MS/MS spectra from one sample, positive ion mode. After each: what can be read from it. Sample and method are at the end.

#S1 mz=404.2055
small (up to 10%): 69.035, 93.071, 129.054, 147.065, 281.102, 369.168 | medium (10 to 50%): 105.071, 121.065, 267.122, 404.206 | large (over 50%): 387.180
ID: Likely formula C22H26O6 ([M+NH4]+, ion C22H30NO6+). Observed at 0.4 min.
Possible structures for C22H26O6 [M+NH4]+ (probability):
  Cc1ccc(C2OC3COC(c4ccc(C)cc4)OC3C(C(O)CO)O2)cc1, p=0.47
  Cc1cccc(C2OC3COC(c4cccc(C)c4)OC3C(C(O)CO)O2)c1, p=0.06
  Cc1ccccc1C1OC2COC(c3ccccc3C)OC2C(C(O)CO)O1, p=0.05
  Cc1ccc(C2OCC(C3OC(c4ccc(C)cc4)OC3C(O)CO)O2)cc1, p=0.04
  other, p=0.38
Peaks:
  404.206 = precursor
  387.180 = C22H27O6+ loss of NH3
  281.102 = C14H17O6+ loss of C8H13N
  267.122 = C14H19O5+ loss of C8H11NO
  147.065 = C6H11O4+
  129.054 = C6H9O3+
  121.065 = C8H9O+
  105.071 = C8H9+
  93.071 = C7H9+

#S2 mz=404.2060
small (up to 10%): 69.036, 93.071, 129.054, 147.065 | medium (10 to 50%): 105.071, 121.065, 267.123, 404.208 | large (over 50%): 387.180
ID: Likely formula C22H26O6 ([M+NH4]+, ion C22H30NO6+). Observed at 0.6 min.
Possible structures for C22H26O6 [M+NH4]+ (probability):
  Cc1ccc(C2OC3COC(c4ccc(C)cc4)OC3C(C(O)CO)O2)cc1, p=0.47
  Cc1cccc(C2OC3COC(c4cccc(C)c4)OC3C(C(O)CO)O2)c1, p=0.06
  Cc1ccccc1C1OC2COC(c3ccccc3C)OC2C(C(O)CO)O1, p=0.05
  Cc1ccc(C2OCC(C3OC(c4ccc(C)cc4)OC3C(O)CO)O2)cc1, p=0.04
  other, p=0.38
Peaks:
  404.208 = precursor
  387.180 = C22H27O6+ loss of NH3
  267.123 = C14H19O5+ loss of C8H11NO
  147.065 = C6H11O4+
  129.054 = C6H9O3+
  121.065 = C8H9O+
  105.071 = C8H9+
  93.071 = C7H9+

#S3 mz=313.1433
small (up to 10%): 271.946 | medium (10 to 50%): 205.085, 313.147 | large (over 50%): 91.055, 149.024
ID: [M+H]+ of C19H20O4: Benzyl butyl phthalate, CCCCOC(=O)c1ccccc1C(=O)OCc1ccccc1, or an isomer much like it. Class: Benzene and substituted derivatives. Observed at 2.1 min.
Possible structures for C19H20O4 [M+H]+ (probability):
  Benzyl butyl phthalate, CCCCOC(=O)c1ccccc1C(=O)OCc1ccccc1, p=0.42
  other, p=0.58
Peaks:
  313.147 = precursor
  205.085 = C12H13O3+ loss of C7H8O
  149.024 = C8H5O3+ loss of C11H16O
  91.055 = C7H7+

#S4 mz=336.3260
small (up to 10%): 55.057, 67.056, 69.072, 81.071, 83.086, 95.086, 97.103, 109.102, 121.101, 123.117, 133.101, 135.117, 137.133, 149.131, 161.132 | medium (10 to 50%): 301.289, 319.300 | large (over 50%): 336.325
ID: Composition C22H42NO+; not identified further. Observed at 3.8 min.
Peaks:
  336.325 = precursor
  319.300 = C22H39O+ loss of NH3
  301.289 = C22H37+ loss of H2O + NH3
  161.132 = C12H17+ loss of C10H25NO
  137.133 = C10H17+ loss of C12H25NO
  135.117 = C10H15+
  133.101 = C10H13+
  123.117 = C9H15+
  121.101 = C9H13+
  109.102 = C8H13+
  95.086 = C7H11+
  83.086 = C6H11+

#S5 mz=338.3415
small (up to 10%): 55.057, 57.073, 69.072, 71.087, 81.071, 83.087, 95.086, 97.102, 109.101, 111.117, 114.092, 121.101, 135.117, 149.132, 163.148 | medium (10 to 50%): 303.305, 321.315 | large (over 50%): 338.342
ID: Composition C22H44NO+; not identified further. Observed at 4.5 min.
Peaks:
  338.342 = precursor
  321.315 = C22H41O+ loss of NH3
  303.305 = C22H39+ loss of H2O + NH3
  163.148 = C12H19+ loss of C10H25NO
  149.132 = C11H17+ loss of C11H27NO
  135.117 = C10H15+
  121.101 = C9H13+
  114.092 = C6H12NO+
  111.117 = C8H15+
  109.101 = C8H13+
  97.102 = C7H13+
  95.086 = C7H11+

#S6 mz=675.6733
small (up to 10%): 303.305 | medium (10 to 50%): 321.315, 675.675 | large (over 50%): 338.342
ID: Composition C44H87N2O2+; not identified further. Class: Fatty Acyls. Observed at 4.5 min.
Peaks:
  675.675 = precursor
  338.342 = C22H44NO+
  321.315 = C22H41O+
  303.305 = C22H39+

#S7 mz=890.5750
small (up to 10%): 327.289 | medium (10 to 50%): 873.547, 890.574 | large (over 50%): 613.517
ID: Likely formula C46H81O13P ([M+NH4]+, ion C46H85NO13P+). Observed at 5.6 min.
Peaks:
  890.574 = precursor
  873.547 = C46H82O13P+ loss of NH3
  613.517 = C40H69O4+
  327.289 = C20H39O3+

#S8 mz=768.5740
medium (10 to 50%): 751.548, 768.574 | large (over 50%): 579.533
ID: Fragments are those of a phosphatidylglycerol (or its isomer BMP). Mass fits PG 34:0, C40H79O10P, as [M+NH4]+. Observed at 6.4 min.
Peaks:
  768.574 = precursor
  751.548 = C40H80O10P+ loss of NH3
  579.533 = C37H71O4+ loss of C3H12NO6P

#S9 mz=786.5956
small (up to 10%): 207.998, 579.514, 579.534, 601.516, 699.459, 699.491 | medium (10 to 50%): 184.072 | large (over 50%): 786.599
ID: Lipid: PC 36:2 (C44H84NO8P, [M+H]+). Only the total of carbons and double bonds is known. Observed at 6.8 min.
Peaks:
  786.599 = precursor
  579.534 = C37H71O4+
  184.072 = C9H12O4+•

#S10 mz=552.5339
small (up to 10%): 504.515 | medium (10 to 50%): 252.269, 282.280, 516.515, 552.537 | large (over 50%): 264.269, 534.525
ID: Level 3: Cer 18:1;O2/17:0 | C35H69NO3 | [M+H]+. Double-bond positions are not determined. Observed at 7.1 min.
Peaks:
  552.537 = precursor
  534.525 = C35H68NO2+ loss of H2O
  516.515 = C35H66NO+ loss of 2 H2O
  504.515 = C34H66NO+ loss of CH4O2
  282.280 = C18H36NO+
  264.269 = C18H34N+
  252.269 = C17H34N+

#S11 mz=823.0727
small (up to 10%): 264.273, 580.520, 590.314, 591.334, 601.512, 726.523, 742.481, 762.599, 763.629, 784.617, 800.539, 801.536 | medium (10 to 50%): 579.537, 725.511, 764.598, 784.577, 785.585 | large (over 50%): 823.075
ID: No confident match or formula. Observed at 7.1 min.

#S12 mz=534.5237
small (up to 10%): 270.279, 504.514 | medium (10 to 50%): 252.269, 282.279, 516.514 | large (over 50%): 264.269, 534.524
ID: Composition C35H68NO2+; not identified further. Observed at 7.2 min.
Peaks:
  534.524 = precursor
  516.514 = C35H66NO+ loss of H2O
  504.514 = C34H66NO+ loss of CH2O
  282.279 = C18H36NO+
  270.279 = C17H36NO+
  264.269 = C18H34N+
  252.269 = C17H34N+

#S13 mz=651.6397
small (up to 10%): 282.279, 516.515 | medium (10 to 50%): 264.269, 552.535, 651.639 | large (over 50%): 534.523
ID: [M+NH4]+ of Cer 41:2;O2, C41H79NO3. Observed at 7.2 min.
Peaks:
  651.639 = precursor
  552.535 = C35H70NO3+ loss of C6H13N
  534.523 = C35H68NO2+ loss of C6H15NO
  282.279 = C18H36NO+
  264.269 = C18H34N+

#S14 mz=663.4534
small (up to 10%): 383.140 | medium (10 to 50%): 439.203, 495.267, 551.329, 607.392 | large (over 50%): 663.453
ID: [M+H]+, C42H63O4P, CC(C)(C)c1ccc(OP(=O)(Oc2ccc(C(C)(C)C)cc2C(C)(C)C)Oc2ccc(C(C)(C)C)cc2C(C)(C)C)c(C(C)(C)C)c1, Tris(2,4-di-tert-butylphenyl)phosphate [level 2]. Compound class: Organic acids and derivatives > Organic phosphoric acids and derivatives. Observed at 7.7 min.
Peaks:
  663.453 = precursor
  607.392 = C38H56O4P+ loss of C4H8
  551.329 = C34H48O4P+ loss of C8H16
  495.267 = C30H40O4P+ loss of C12H24
  439.203 = C26H32O4P+
  383.140 = C22H24O4P+

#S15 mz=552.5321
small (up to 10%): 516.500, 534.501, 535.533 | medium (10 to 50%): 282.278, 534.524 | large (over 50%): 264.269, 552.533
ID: Cer 18:1;O2/17:0, C35H69NO3, [M+H]+; ceramide by its class-specific fragments. Double-bond positions are not determined. Observed at 7.9 min.
Peaks:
  552.533 = precursor
  534.524 = C35H68NO2+ loss of H2O
  282.278 = C18H36NO+
  264.269 = C18H34N+

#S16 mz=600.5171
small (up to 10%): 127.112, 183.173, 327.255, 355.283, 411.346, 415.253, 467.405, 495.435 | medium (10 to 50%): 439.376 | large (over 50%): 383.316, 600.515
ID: triacylglycerol; TG 32:0; C35H66O6; [M+NH4]+. Observed at 7.9 min.
Peaks:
  600.515 = precursor
  411.346 = C25H47O4+ loss of C10H23NO2
  383.316 = C23H43O4+
  355.283 = C21H39O4+
  327.255 = C22H33NO+•
  127.112 = C8H15O+

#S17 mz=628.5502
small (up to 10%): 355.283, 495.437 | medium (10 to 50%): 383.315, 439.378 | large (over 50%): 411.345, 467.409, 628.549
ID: Level 3: TG 34:0 | C37H70O6 | [M+NH4]+. Observed at 8.3 min.
Peaks:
  628.549 = precursor
  467.409 = C29H55O4+ loss of C8H19NO2
  439.378 = C27H51O4+ loss of C10H23NO2
  411.345 = C25H47O4+
  383.315 = C23H43O4+
  355.283 = C21H39O4+

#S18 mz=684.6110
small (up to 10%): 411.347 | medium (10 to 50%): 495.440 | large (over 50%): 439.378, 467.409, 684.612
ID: Level 3: TG 38:0 | C41H78O6 | [M+NH4]+. Observed at 9.2 min.
Peaks:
  684.612 = precursor
  495.440 = C31H59O4+ loss of C10H23NO2
  467.409 = C29H55O4+
  439.378 = C27H51O4+
  411.347 = C25H47O4+

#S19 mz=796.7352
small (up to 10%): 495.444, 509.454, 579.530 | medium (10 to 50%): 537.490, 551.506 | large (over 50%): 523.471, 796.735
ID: triacylglycerol; TG 46:0; C49H94O6; [M+NH4]+. Observed at 10.4 min.
Peaks:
  796.735 = precursor
  523.471 = C33H63O4+
  509.454 = C32H61O4+

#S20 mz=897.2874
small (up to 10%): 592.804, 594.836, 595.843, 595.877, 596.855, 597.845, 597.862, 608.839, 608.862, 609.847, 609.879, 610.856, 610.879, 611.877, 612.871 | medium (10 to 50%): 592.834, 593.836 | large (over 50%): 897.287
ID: Not annotated. Observed at 10.4 min.

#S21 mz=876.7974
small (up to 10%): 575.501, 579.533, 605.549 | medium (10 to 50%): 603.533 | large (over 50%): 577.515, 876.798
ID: [M+NH4]+ of TG 52:2, C55H102O6 (rule-based lipid annotation). Sum composition; the individual chains are not resolved. Observed at 10.7 min.
Peaks:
  876.798 = precursor
  605.549 = C39H73O4+
  603.533 = C39H71O4+
  579.533 = C37H71O4+
  575.501 = C37H67O4+

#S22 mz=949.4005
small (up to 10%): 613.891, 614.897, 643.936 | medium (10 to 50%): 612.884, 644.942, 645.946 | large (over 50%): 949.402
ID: No annotation. Observed at 10.7 min.

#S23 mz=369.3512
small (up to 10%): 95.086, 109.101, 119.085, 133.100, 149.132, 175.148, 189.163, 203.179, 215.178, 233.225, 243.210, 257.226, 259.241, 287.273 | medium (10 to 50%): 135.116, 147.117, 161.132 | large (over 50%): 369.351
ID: Composition C27H45+; not identified further. Class: Steroids and steroid derivatives. Observed at 11.2 min.
Peaks:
  369.351 = precursor
  287.273 = C21H35+ loss of C6H10
  259.241 = C19H31+ loss of C8H14
  257.226 = C19H29+ loss of C8H16
  243.210 = C18H27+ loss of C9H18
  233.225 = C17H29+ loss of C10H16
  203.179 = C15H23+ loss of C12H22
  189.163 = C14H21+ loss of C13H24
  175.148 = C13H19+ loss of C14H26
  161.132 = C12H17+
  149.132 = C11H17+
  147.117 = C11H15+
  135.116 = C10H15+
  133.100 = C10H13+
  119.085 = C9H11+
  109.101 = C8H13+

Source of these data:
Organism listed for the study: Homo sapiens
Study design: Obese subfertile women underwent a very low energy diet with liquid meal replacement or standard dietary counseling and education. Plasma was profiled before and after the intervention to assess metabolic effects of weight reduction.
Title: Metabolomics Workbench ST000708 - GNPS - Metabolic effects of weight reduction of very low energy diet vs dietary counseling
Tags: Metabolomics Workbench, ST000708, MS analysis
